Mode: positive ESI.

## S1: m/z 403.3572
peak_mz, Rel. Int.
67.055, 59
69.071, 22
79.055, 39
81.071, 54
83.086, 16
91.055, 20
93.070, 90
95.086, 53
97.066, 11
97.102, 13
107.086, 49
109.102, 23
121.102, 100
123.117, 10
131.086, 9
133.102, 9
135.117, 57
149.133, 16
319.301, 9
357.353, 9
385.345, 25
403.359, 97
The ion is C27H47O2+. It comes off at 8.0 min.
Annotated peaks: m/z 403.359 C27H47O2+ (precursor); m/z 357.353 C26H45+ loss of CH2O2; m/z 319.301 C22H39O+ loss of C5H8O; m/z 149.133 C11H17+; m/z 135.117 C10H15+; m/z 133.102 C10H13+; m/z 131.086 C10H11+; m/z 109.102 C8H13+; m/z 107.086 C8H11+; m/z 97.102 C7H13+; m/z 97.066 C6H9O+; m/z 95.086 C7H11+; m/z 93.070 C7H9+; m/z 91.055 C7H7+; m/z 83.086 C6H11+; m/z 81.071 C6H9+; m/z 79.055 C6H7+; m/z 69.071 C5H9+; m/z 67.055 C5H7+

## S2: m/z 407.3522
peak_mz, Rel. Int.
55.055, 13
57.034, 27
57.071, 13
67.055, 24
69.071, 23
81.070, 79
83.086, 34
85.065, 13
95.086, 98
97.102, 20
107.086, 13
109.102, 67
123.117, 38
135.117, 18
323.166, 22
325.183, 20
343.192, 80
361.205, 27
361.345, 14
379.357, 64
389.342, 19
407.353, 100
The ion is C26H47O3+. It comes off at 8.5 min.
Annotated peaks: m/z 407.353 C26H47O3+ (precursor); m/z 135.117 C10H15+; m/z 109.102 C8H13+; m/z 107.086 C8H11+; m/z 97.102 C7H13+; m/z 95.086 C7H11+; m/z 85.065 C5H9O+; m/z 83.086 C6H11+; m/z 81.070 C6H9+; m/z 69.071 C5H9+; m/z 67.055 C5H7+; m/z 57.071 C4H9+; m/z 57.034 C3H5O+; m/z 55.055 C4H7+

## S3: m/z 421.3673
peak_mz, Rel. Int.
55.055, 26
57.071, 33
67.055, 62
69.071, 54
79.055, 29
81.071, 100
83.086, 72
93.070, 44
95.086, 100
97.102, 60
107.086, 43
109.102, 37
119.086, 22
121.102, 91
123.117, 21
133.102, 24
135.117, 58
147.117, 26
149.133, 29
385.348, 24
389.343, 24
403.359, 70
The ion is C27H49O3+. It comes off at 8.5 min.
Annotated peaks: m/z 403.359 C27H47O2+ loss of H2O; m/z 389.343 C26H45O2+ loss of CH4O; m/z 385.348 C27H45O+ loss of 2 H2O; m/z 149.133 C11H17+; m/z 147.117 C11H15+; m/z 135.117 C10H15+; m/z 133.102 C10H13+; m/z 119.086 C9H11+; m/z 109.102 C8H13+; m/z 107.086 C8H11+; m/z 97.102 C7H13+; m/z 95.086 C7H11+; m/z 93.070 C7H9+; m/z 83.086 C6H11+; m/z 81.071 C6H9+; m/z 79.055 C6H7+; m/z 69.071 C5H9+; m/z 67.055 C5H7+; m/z 57.071 C4H9+; m/z 55.055 C4H7+

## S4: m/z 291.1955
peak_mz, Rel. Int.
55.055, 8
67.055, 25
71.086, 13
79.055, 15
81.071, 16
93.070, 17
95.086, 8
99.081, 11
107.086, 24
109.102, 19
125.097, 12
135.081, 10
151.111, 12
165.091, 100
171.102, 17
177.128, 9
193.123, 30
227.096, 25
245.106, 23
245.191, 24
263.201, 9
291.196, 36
The ion is C18H27O3+. It comes off at 7.2 min.
Annotated peaks: m/z 291.196 C18H27O3+ (precursor); m/z 263.201 C17H27O2+ loss of CO; m/z 245.191 C17H25O+ loss of CH2O2; m/z 193.123 C12H17O2+ loss of C6H10O; m/z 177.128 C12H17O+ loss of C6H10O2; m/z 171.102 C9H15O3+ loss of C9H12; m/z 165.091 C10H13O2+ loss of C8H14O; m/z 135.081 C9H11O+ loss of C9H16O2; m/z 125.097 C8H13O+ loss of C10H14O2; m/z 109.102 C8H13+ loss of C10H14O3; m/z 107.086 C8H11+ loss of C10H16O3; m/z 99.081 C6H11O+ loss of C12H16O2; m/z 95.086 C7H11+ loss of C11H16O3; m/z 93.070 C7H9+ loss of C11H18O3; m/z 81.071 C6H9+; m/z 79.055 C6H7+; m/z 71.086 C5H11+; m/z 67.055 C5H7+; m/z 55.055 C4H7+

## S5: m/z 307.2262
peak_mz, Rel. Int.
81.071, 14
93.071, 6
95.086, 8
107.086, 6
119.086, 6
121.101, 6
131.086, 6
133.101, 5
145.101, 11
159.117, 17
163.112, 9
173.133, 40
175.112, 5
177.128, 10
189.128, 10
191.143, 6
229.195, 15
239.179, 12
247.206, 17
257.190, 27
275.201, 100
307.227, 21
The ion is C19H31O3+. It comes off at 7.0 min.
Annotated peaks: m/z 307.227 C19H31O3+ (precursor); m/z 275.201 C18H27O2+ loss of CH4O; m/z 257.190 C18H25O+ loss of CH6O2; m/z 247.206 C17H27O+ loss of C2H4O2; m/z 239.179 C18H23+ loss of CH8O3; m/z 229.195 C17H25+ loss of C2H6O3; m/z 191.143 C13H19O+ loss of C6H12O2; m/z 189.128 C13H17O+ loss of C6H14O2; m/z 177.128 C12H17O+ loss of C7H14O2; m/z 175.112 C12H15O+ loss of C7H16O2; m/z 173.133 C13H17+ loss of C6H14O3; m/z 163.112 C11H15O+ loss of C8H16O2; m/z 159.117 C12H15+ loss of C7H16O3; m/z 145.101 C11H13+ loss of C8H18O3; m/z 133.101 C10H13+ loss of C9H18O3; m/z 131.086 C10H11+ loss of C9H20O3; m/z 119.086 C9H11+ loss of C10H20O3; m/z 107.086 C8H11+; m/z 95.086 C7H11+; m/z 93.071 C7H9+; m/z 81.071 C6H9+
Possible structures for C19H30O3 [M+H]+ (probability): CCC=CCC1=C(CCCCCCCC(=O)OC)CCC1=O (in silico) 0.08; CCCCC=CC1=C(CCCCCCC(=O)OC)C(=O)CC1 0.05; CCCC=CC1=C(CCCCCCCC(=O)OC)C(=O)CC1 0.05; none of these 0.82

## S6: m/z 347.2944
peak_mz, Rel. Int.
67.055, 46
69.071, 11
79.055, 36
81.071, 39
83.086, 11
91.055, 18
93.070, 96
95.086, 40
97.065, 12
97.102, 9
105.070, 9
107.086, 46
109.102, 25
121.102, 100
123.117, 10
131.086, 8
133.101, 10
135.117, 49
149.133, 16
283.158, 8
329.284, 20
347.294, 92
The ion is C23H39O2+. It comes off at 6.8 min.
Annotated peaks: m/z 347.294 C23H39O2+ (precursor); m/z 149.133 C11H17+ loss of C12H22O2; m/z 135.117 C10H15+; m/z 133.101 C10H13+; m/z 131.086 C10H11+; m/z 109.102 C8H13+; m/z 107.086 C8H11+; m/z 105.070 C8H9+; m/z 97.102 C7H13+; m/z 97.065 C6H9O+; m/z 95.086 C7H11+; m/z 93.070 C7H9+; m/z 91.055 C7H7+; m/z 83.086 C6H11+; m/z 81.071 C6H9+; m/z 79.055 C6H7+; m/z 69.071 C5H9+; m/z 67.055 C5H7+

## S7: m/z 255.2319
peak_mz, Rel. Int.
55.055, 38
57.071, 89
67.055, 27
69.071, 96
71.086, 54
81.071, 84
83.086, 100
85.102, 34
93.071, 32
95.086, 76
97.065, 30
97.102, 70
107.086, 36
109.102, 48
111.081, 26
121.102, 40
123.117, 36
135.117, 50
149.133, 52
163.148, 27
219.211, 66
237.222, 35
The ion is C16H31O2+. It comes off at 7.1 min.
Annotated peaks: m/z 237.222 C16H29O+ loss of H2O; m/z 219.211 C16H27+ loss of 2 H2O; m/z 135.117 C10H15+ loss of C6H16O2; m/z 111.081 C7H11O+ loss of C9H20O; m/z 109.102 C8H13+ loss of C8H18O2; m/z 107.086 C8H11+ loss of C8H20O2; m/z 97.102 C7H13+ loss of C9H18O2; m/z 97.065 C6H9O+ loss of C10H22O; m/z 95.086 C7H11+ loss of C9H20O2; m/z 93.071 C7H9+ loss of C9H22O2; m/z 85.102 C6H13+ loss of C10H18O2; m/z 83.086 C6H11+ loss of C10H20O2; m/z 81.071 C6H9+ loss of C10H22O2; m/z 71.086 C5H11+ loss of C11H20O2; m/z 69.071 C5H9+ loss of C11H22O2; m/z 67.055 C5H7+ loss of C11H24O2; m/z 57.071 C4H9+ loss of C12H22O2; m/z 55.055 C4H7+

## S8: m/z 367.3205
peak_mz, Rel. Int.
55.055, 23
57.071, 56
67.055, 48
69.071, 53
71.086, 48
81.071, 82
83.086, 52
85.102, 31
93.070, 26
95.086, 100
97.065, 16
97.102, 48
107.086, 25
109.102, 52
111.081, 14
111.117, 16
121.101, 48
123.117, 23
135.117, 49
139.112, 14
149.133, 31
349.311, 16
[M+H-H2O]+ of MG 20:1, C23H44O4. It comes off at 8.2 min.
Annotated peaks: m/z 349.311 C23H41O2+ loss of H2O; m/z 149.133 C11H17+; m/z 139.112 C9H15O+; m/z 135.117 C10H15+; m/z 111.117 C8H15+; m/z 111.081 C7H11O+; m/z 109.102 C8H13+; m/z 107.086 C8H11+; m/z 97.102 C7H13+; m/z 97.065 C6H9O+; m/z 95.086 C7H11+; m/z 93.070 C7H9+; m/z 85.102 C6H13+; m/z 83.086 C6H11+; m/z 81.071 C6H9+; m/z 71.086 C5H11+; m/z 69.071 C5H9+; m/z 67.055 C5H7+; m/z 57.071 C4H9+; m/z 55.055 C4H7+

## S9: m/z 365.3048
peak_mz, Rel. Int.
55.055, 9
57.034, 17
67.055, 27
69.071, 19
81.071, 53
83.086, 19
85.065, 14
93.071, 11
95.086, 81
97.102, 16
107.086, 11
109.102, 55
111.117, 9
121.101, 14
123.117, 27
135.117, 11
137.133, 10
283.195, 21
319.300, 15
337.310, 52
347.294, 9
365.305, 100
The ion is C23H41O3+. It comes off at 7.6 min.
Annotated peaks: m/z 365.305 C23H41O3+ (precursor); m/z 137.133 C10H17+; m/z 135.117 C10H15+; m/z 111.117 C8H15+; m/z 109.102 C8H13+; m/z 107.086 C8H11+; m/z 97.102 C7H13+; m/z 95.086 C7H11+; m/z 93.071 C7H9+; m/z 85.065 C5H9O+; m/z 83.086 C6H11+; m/z 81.071 C6H9+; m/z 69.071 C5H9+; m/z 67.055 C5H7+; m/z 57.034 C3H5O+; m/z 55.055 C4H7+

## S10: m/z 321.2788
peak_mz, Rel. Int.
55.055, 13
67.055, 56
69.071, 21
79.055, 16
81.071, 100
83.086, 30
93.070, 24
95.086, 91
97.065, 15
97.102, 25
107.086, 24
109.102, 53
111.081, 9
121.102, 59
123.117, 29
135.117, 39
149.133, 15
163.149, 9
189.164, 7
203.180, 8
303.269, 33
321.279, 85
The ion is C21H37O2+. It comes off at 7.6 min.
Annotated peaks: m/z 321.279 C21H37O2+ (precursor); m/z 303.269 C21H35O+ loss of H2O; m/z 203.180 C15H23+ loss of C6H14O2; m/z 189.164 C14H21+ loss of C7H16O2; m/z 163.149 C12H19+ loss of C9H18O2; m/z 149.133 C11H17+ loss of C10H20O2; m/z 135.117 C10H15+ loss of C11H22O2; m/z 111.081 C7H11O+; m/z 109.102 C8H13+; m/z 107.086 C8H11+; m/z 97.102 C7H13+; m/z 97.065 C6H9O+; m/z 95.086 C7H11+; m/z 93.070 C7H9+; m/z 83.086 C6H11+; m/z 81.071 C6H9+; m/z 79.055 C6H7+; m/z 69.071 C5H9+; m/z 67.055 C5H7+; m/z 55.055 C4H7+

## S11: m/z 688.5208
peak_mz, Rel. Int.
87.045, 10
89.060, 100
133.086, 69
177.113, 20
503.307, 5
C34H74NO12+; most likely C34H70O12 as [M+NH4]+. No structure assigned. Likely class: Organooxygen compounds. It comes off at 6.9 min.
Annotated peaks: m/z 503.307 C22H47O12+ loss of C12H27N; m/z 177.113 C8H17O4+; m/z 133.086 C6H13O3+; m/z 89.060 C4H9O2+; m/z 87.045 C4H7O2+
Possible structures for C34H70O12 [M+NH4]+ (probability): CCCCCCCCCCCCOCCOCCOCCOCCOCCOCCOCCOCCOCCOCCOCCO 0.36; CCCCCCCCCCC(C)OCCOCCOCCOCCOCCOCCOCCOCCOCCOCCOCCO (in silico) 0.04; none of these 0.60

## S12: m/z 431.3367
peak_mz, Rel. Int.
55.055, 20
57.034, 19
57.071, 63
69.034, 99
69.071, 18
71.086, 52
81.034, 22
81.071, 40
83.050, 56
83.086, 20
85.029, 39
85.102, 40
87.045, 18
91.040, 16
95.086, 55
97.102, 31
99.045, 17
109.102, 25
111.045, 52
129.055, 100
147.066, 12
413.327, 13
The ion is C24H47O6+. It comes off at 7.9 min.
Annotated peaks: m/z 413.327 C24H45O5+ loss of H2O; m/z 147.066 C6H11O4+; m/z 129.055 C6H9O3+; m/z 111.045 C6H7O2+; m/z 109.102 C8H13+; m/z 99.045 C5H7O2+; m/z 97.102 C7H13+; m/z 95.086 C7H11+; m/z 91.040 C3H7O3+; m/z 87.045 C4H7O2+; m/z 85.102 C6H13+; m/z 85.029 C4H5O2+; m/z 83.086 C6H11+; m/z 83.050 C5H7O+; m/z 81.071 C6H9+; m/z 81.034 C5H5O+; m/z 71.086 C5H11+; m/z 69.071 C5H9+; m/z 69.034 C4H5O+; m/z 57.071 C4H9+; m/z 57.034 C3H5O+; m/z 55.055 C4H7+
Possible structures (probability): Sorbitan stearate, CCCCCCCCCCCCCCCCCC(=O)OCC(O)C1OCC(O)C1O as [M+H]+ 0.28; CCCCCCCCCCCCCCCCCC(=O)OC(CO)C(O)C(O)C(O)CO as [M+H-H2O]+ 0.19; [(2S,3R,4R,5R)-2,3,4,5,6-pentahydroxyhexyl] octadecanoate, CCCCCCCCCCCCCCCCCC(=O)OCC(O)C(O)C(O)C(O)CO as [M+H-H2O]+ 0.16; CCCCCCCCCCCCCCCCCC(=O)OC(CO)C1OCC(O)C1O as [M+H]+ 0.06; CCCCCCCCCCCCCCCCCC(=O)OC1COC(C(O)CO)C1O as [M+H]+ 0.04; none of these 0.27

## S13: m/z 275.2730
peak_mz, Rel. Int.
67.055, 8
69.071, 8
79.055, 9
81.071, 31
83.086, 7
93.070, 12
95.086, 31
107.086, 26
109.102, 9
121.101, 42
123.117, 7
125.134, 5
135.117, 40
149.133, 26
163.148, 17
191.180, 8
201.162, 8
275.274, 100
The ion is C20H35+. It comes off at 8.5 min.
Annotated peaks: m/z 275.274 C20H35+ (precursor); m/z 191.180 C14H23+ loss of C6H12; m/z 163.148 C12H19+ loss of C8H16; m/z 149.133 C11H17+ loss of C9H18; m/z 135.117 C10H15+ loss of C10H20; m/z 109.102 C8H13+ loss of C12H22; m/z 107.086 C8H11+ loss of C12H24; m/z 95.086 C7H11+ loss of C13H24; m/z 93.070 C7H9+ loss of C13H26; m/z 83.086 C6H11+ loss of C14H24; m/z 81.071 C6H9+ loss of C14H26; m/z 79.055 C6H7+ loss of C14H28; m/z 69.071 C5H9+; m/z 67.055 C5H7+

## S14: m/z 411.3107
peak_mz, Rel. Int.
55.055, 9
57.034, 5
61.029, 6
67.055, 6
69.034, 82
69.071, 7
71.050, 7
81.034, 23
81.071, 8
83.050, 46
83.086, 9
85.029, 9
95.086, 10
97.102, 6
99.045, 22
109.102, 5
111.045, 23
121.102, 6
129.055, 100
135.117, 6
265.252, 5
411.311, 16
The ion is C24H43O5+. It comes off at 7.5 min.
Annotated peaks: m/z 411.311 C24H43O5+ (precursor); m/z 135.117 C10H15+; m/z 129.055 C6H9O3+; m/z 111.045 C6H7O2+; m/z 109.102 C8H13+; m/z 99.045 C5H7O2+; m/z 97.102 C7H13+; m/z 95.086 C7H11+; m/z 85.029 C4H5O2+; m/z 83.086 C6H11+; m/z 83.050 C5H7O+; m/z 81.071 C6H9+; m/z 81.034 C5H5O+; m/z 71.050 C4H7O+; m/z 69.071 C5H9+; m/z 69.034 C4H5O+; m/z 67.055 C5H7+; m/z 61.029 C2H5O2+; m/z 57.034 C3H5O+; m/z 55.055 C4H7+

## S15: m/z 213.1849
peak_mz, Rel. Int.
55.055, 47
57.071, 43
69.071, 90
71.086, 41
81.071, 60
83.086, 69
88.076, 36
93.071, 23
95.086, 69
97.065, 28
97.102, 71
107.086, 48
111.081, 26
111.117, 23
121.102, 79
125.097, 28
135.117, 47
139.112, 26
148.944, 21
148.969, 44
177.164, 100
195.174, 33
The ion is C13H25O2+. It comes off at 6.9 min.
Annotated peaks: m/z 195.174 C13H23O+ loss of H2O; m/z 177.164 C13H21+ loss of 2 H2O; m/z 139.112 C9H15O+ loss of C4H10O; m/z 135.117 C10H15+ loss of C3H10O2; m/z 125.097 C8H13O+ loss of C5H12O; m/z 111.117 C8H15+ loss of C5H10O2; m/z 111.081 C7H11O+ loss of C6H14O; m/z 107.086 C8H11+ loss of C5H14O2; m/z 97.102 C7H13+ loss of C6H12O2; m/z 97.065 C6H9O+ loss of C7H16O; m/z 95.086 C7H11+ loss of C6H14O2; m/z 93.071 C7H9+ loss of C6H16O2; m/z 83.086 C6H11+ loss of C7H14O2; m/z 81.071 C6H9+ loss of C7H16O2; m/z 71.086 C5H11+ loss of C8H14O2; m/z 69.071 C5H9+ loss of C8H16O2; m/z 57.071 C4H9+ loss of C9H16O2; m/z 55.055 C4H7+ loss of C9H18O2
Possible structures (probability): 13-Hydroxytridecanoic acid, O=C(O)CCCCCCCCCCCCO as [M+H-H2O]+ 0.04; delta-Tridecalactone, CCCCCCCCC1CCCC(=O)O1 as [M+H]+ 0.04; 8-hydroxytridecanoic acid, CCCCCC(O)CCCCCCC(=O)O as [M+H-H2O]+ 0.03; none of these 0.89

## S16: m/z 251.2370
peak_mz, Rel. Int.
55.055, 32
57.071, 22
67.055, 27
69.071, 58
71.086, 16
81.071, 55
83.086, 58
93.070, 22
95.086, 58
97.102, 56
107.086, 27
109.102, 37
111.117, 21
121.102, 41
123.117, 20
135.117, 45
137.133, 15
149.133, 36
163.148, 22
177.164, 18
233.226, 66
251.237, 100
The ion is C17H31O+. It comes off at 7.5 min.
Annotated peaks: m/z 251.237 C17H31O+ (precursor); m/z 233.226 C17H29+ loss of H2O; m/z 177.164 C13H21+ loss of C4H10O; m/z 163.148 C12H19+ loss of C5H12O; m/z 149.133 C11H17+ loss of C6H14O; m/z 137.133 C10H17+ loss of C7H14O; m/z 135.117 C10H15+ loss of C7H16O; m/z 111.117 C8H15+ loss of C9H16O; m/z 109.102 C8H13+ loss of C9H18O; m/z 107.086 C8H11+ loss of C9H20O; m/z 97.102 C7H13+ loss of C10H18O; m/z 95.086 C7H11+ loss of C10H20O; m/z 93.070 C7H9+ loss of C10H22O; m/z 83.086 C6H11+ loss of C11H20O; m/z 81.071 C6H9+ loss of C11H22O; m/z 71.086 C5H11+ loss of C12H20O; m/z 69.071 C5H9+ loss of C12H22O; m/z 67.055 C5H7+ loss of C12H24O; m/z 57.071 C4H9+ loss of C13H22O; m/z 55.055 C4H7+ loss of C13H24O

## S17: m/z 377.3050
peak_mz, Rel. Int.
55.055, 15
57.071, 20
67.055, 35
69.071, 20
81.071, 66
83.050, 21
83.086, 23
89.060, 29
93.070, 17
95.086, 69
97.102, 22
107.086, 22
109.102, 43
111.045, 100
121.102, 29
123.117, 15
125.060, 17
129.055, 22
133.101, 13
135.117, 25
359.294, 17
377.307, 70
The ion is C24H41O3+. It comes off at 7.6 min.
Annotated peaks: m/z 377.307 C24H41O3+ (precursor); m/z 135.117 C10H15+; m/z 133.101 C10H13+; m/z 129.055 C6H9O3+; m/z 125.060 C7H9O2+; m/z 111.045 C6H7O2+; m/z 109.102 C8H13+; m/z 107.086 C8H11+; m/z 97.102 C7H13+; m/z 95.086 C7H11+; m/z 93.070 C7H9+; m/z 83.086 C6H11+; m/z 83.050 C5H7O+; m/z 81.071 C6H9+; m/z 69.071 C5H9+; m/z 67.055 C5H7+; m/z 57.071 C4H9+; m/z 55.055 C4H7+

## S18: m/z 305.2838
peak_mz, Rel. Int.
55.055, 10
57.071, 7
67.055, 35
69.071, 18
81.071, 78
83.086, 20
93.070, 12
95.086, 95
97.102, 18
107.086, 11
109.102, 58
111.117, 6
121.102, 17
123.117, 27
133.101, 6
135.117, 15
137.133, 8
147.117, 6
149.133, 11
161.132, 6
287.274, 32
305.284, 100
The ion is C21H37O+. It comes off at 8.0 min.
Annotated peaks: m/z 305.284 C21H37O+ (precursor); m/z 287.274 C21H35+ loss of H2O; m/z 161.132 C12H17+ loss of C9H20O; m/z 149.133 C11H17+ loss of C10H20O; m/z 147.117 C11H15+ loss of C10H22O; m/z 137.133 C10H17+ loss of C11H20O; m/z 135.117 C10H15+ loss of C11H22O; m/z 133.101 C10H13+ loss of C11H24O; m/z 111.117 C8H15+ loss of C13H22O; m/z 109.102 C8H13+ loss of C13H24O; m/z 107.086 C8H11+ loss of C13H26O; m/z 97.102 C7H13+; m/z 95.086 C7H11+; m/z 93.070 C7H9+; m/z 83.086 C6H11+; m/z 81.071 C6H9+; m/z 69.071 C5H9+; m/z 67.055 C5H7+; m/z 57.071 C4H9+; m/z 55.055 C4H7+

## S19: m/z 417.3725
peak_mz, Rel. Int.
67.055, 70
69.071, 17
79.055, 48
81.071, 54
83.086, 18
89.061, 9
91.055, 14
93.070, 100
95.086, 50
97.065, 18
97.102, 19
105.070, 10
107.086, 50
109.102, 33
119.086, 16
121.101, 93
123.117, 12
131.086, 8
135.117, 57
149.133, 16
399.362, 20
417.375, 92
The ion is C28H49O2+. It comes off at 8.3 min.
Annotated peaks: m/z 417.375 C28H49O2+ (precursor); m/z 149.133 C11H17+; m/z 135.117 C10H15+; m/z 131.086 C10H11+; m/z 119.086 C9H11+; m/z 109.102 C8H13+; m/z 107.086 C8H11+; m/z 105.070 C8H9+; m/z 97.102 C7H13+; m/z 97.065 C6H9O+; m/z 95.086 C7H11+; m/z 93.070 C7H9+; m/z 91.055 C7H7+; m/z 83.086 C6H11+; m/z 81.071 C6H9+; m/z 79.055 C6H7+; m/z 69.071 C5H9+; m/z 67.055 C5H7+

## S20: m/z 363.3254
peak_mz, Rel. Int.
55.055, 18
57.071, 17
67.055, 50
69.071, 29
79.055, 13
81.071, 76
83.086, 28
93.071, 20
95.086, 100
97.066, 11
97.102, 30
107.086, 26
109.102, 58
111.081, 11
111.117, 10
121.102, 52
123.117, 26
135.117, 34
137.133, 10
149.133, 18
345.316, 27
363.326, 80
The ion is C24H43O2+. Likely class: Fatty Acyls. It comes off at 8.5 min.
Annotated peaks: m/z 363.326 C24H43O2+ (precursor); m/z 345.316 C24H41O+ loss of H2O; m/z 149.133 C11H17+; m/z 137.133 C10H17+; m/z 135.117 C10H15+; m/z 111.117 C8H15+; m/z 111.081 C7H11O+; m/z 109.102 C8H13+; m/z 107.086 C8H11+; m/z 97.102 C7H13+; m/z 97.066 C6H9O+; m/z 95.086 C7H11+; m/z 93.071 C7H9+; m/z 83.086 C6H11+; m/z 81.071 C6H9+; m/z 79.055 C6H7+; m/z 69.071 C5H9+; m/z 67.055 C5H7+; m/z 57.071 C4H9+; m/z 55.055 C4H7+

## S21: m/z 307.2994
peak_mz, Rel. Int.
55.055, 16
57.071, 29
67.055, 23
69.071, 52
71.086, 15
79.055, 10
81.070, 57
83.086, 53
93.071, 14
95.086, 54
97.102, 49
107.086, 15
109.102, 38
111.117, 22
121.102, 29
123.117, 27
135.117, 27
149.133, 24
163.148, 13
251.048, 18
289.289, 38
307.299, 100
The ion is C21H39O+. It comes off at 7.9 min.
Annotated peaks: m/z 307.299 C21H39O+ (precursor); m/z 289.289 C21H37+ loss of H2O; m/z 163.148 C12H19+ loss of C9H20O; m/z 149.133 C11H17+ loss of C10H22O; m/z 135.117 C10H15+ loss of C11H24O; m/z 111.117 C8H15+ loss of C13H24O; m/z 109.102 C8H13+ loss of C13H26O; m/z 107.086 C8H11+; m/z 97.102 C7H13+; m/z 95.086 C7H11+; m/z 93.071 C7H9+; m/z 83.086 C6H11+; m/z 81.070 C6H9+; m/z 79.055 C6H7+; m/z 71.086 C5H11+; m/z 69.071 C5H9+; m/z 67.055 C5H7+; m/z 57.071 C4H9+; m/z 55.055 C4H7+

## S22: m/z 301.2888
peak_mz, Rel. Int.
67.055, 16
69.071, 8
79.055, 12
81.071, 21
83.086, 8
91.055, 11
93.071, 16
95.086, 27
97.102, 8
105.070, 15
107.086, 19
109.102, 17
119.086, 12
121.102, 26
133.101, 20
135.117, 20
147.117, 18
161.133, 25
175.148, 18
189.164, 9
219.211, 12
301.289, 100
The ion is C22H37+. It comes off at 8.6 min.
Annotated peaks: m/z 301.289 C22H37+ (precursor); m/z 219.211 C16H27+ loss of C6H10; m/z 189.164 C14H21+ loss of C8H16; m/z 175.148 C13H19+ loss of C9H18; m/z 161.133 C12H17+ loss of C10H20; m/z 147.117 C11H15+ loss of C11H22; m/z 135.117 C10H15+ loss of C12H22; m/z 133.101 C10H13+ loss of C12H24; m/z 119.086 C9H11+ loss of C13H26; m/z 109.102 C8H13+ loss of C14H24; m/z 107.086 C8H11+ loss of C14H26; m/z 105.070 C8H9+ loss of C14H28; m/z 97.102 C7H13+; m/z 95.086 C7H11+; m/z 93.071 C7H9+; m/z 91.055 C7H7+; m/z 83.086 C6H11+; m/z 81.071 C6H9+; m/z 79.055 C6H7+; m/z 69.071 C5H9+; m/z 67.055 C5H7+

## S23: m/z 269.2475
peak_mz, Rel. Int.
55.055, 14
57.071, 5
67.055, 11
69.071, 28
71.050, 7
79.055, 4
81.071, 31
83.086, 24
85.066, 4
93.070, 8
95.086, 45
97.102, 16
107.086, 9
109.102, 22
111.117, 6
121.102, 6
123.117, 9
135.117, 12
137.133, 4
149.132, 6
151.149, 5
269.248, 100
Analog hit: FA 16:1 | [M+H]+ | delta +14.0157 | +CH2. Ion C17H33O2+, neutral C17H32O2. Suggests one more CH2 (methylated form or homolog). It comes off at 7.1 min.
Annotated peaks: m/z 269.248 C17H33O2+ (precursor); m/z 151.149 C11H19+ loss of C6H14O2; m/z 137.133 C10H17+ loss of C7H16O2; m/z 135.117 C10H15+ loss of C7H18O2; m/z 111.117 C8H15+ loss of C9H18O2; m/z 109.102 C8H13+ loss of C9H20O2; m/z 107.086 C8H11+ loss of C9H22O2; m/z 97.102 C7H13+ loss of C10H20O2; m/z 95.086 C7H11+ loss of C10H22O2; m/z 93.070 C7H9+ loss of C10H24O2; m/z 85.066 C5H9O+ loss of C12H24O; m/z 83.086 C6H11+ loss of C11H22O2; m/z 81.071 C6H9+ loss of C11H24O2; m/z 79.055 C6H7+ loss of C11H26O2; m/z 71.050 C4H7O+ loss of C13H26O; m/z 69.071 C5H9+; m/z 67.055 C5H7+; m/z 57.071 C4H9+; m/z 55.055 C4H7+

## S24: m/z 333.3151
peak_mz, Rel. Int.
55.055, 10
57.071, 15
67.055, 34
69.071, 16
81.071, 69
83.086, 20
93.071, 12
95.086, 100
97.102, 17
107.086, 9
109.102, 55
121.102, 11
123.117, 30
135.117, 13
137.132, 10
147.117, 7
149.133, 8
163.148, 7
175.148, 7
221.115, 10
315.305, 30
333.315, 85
The ion is C23H41O+. It comes off at 8.6 min.
Annotated peaks: m/z 333.315 C23H41O+ (precursor); m/z 315.305 C23H39+ loss of H2O; m/z 163.148 C12H19+ loss of C11H22O; m/z 149.133 C11H17+ loss of C12H24O; m/z 147.117 C11H15+ loss of C12H26O; m/z 137.132 C10H17+ loss of C13H24O; m/z 135.117 C10H15+ loss of C13H26O; m/z 109.102 C8H13+; m/z 107.086 C8H11+; m/z 97.102 C7H13+; m/z 95.086 C7H11+; m/z 93.071 C7H9+; m/z 83.086 C6H11+; m/z 81.071 C6H9+; m/z 69.071 C5H9+; m/z 67.055 C5H7+; m/z 57.071 C4H9+; m/z 55.055 C4H7+

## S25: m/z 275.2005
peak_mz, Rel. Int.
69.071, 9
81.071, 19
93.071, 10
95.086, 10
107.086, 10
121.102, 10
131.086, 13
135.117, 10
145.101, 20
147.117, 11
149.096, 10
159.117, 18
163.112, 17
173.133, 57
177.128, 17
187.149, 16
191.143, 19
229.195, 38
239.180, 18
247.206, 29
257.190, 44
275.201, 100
The ion is C18H27O2+. It comes off at 7.3 min.
Annotated peaks: m/z 275.201 C18H27O2+ (precursor); m/z 257.190 C18H25O+ loss of H2O; m/z 247.206 C17H27O+ loss of CO; m/z 239.180 C18H23+ loss of 2 H2O; m/z 229.195 C17H25+ loss of CH2O2; m/z 191.143 C13H19O+ loss of C5H8O; m/z 187.149 C14H19+ loss of C4H8O2; m/z 177.128 C12H17O+ loss of C6H10O; m/z 173.133 C13H17+ loss of C5H10O2; m/z 163.112 C11H15O+ loss of C7H12O; m/z 159.117 C12H15+ loss of C6H12O2; m/z 149.096 C10H13O+ loss of C8H14O; m/z 147.117 C11H15+ loss of C7H12O2; m/z 145.101 C11H13+ loss of C7H14O2; m/z 135.117 C10H15+ loss of C8H12O2; m/z 131.086 C10H11+ loss of C8H16O2; m/z 107.086 C8H11+ loss of C10H16O2; m/z 95.086 C7H11+ loss of C11H16O2; m/z 93.071 C7H9+ loss of C11H18O2; m/z 81.071 C6H9+ loss of C12H18O2; m/z 69.071 C5H9+

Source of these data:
Source: Homo sapiens
Mass spectrometer: Q Exactive
Study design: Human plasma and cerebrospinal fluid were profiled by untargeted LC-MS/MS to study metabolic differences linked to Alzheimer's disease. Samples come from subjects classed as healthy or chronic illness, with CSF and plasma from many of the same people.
Sample metadata: clinical group: healthy; extract: methanol-water (4:1); method: C18 reverse phase, positive mode, Q Exactive; material: cerebrospinal fluid
Dataset: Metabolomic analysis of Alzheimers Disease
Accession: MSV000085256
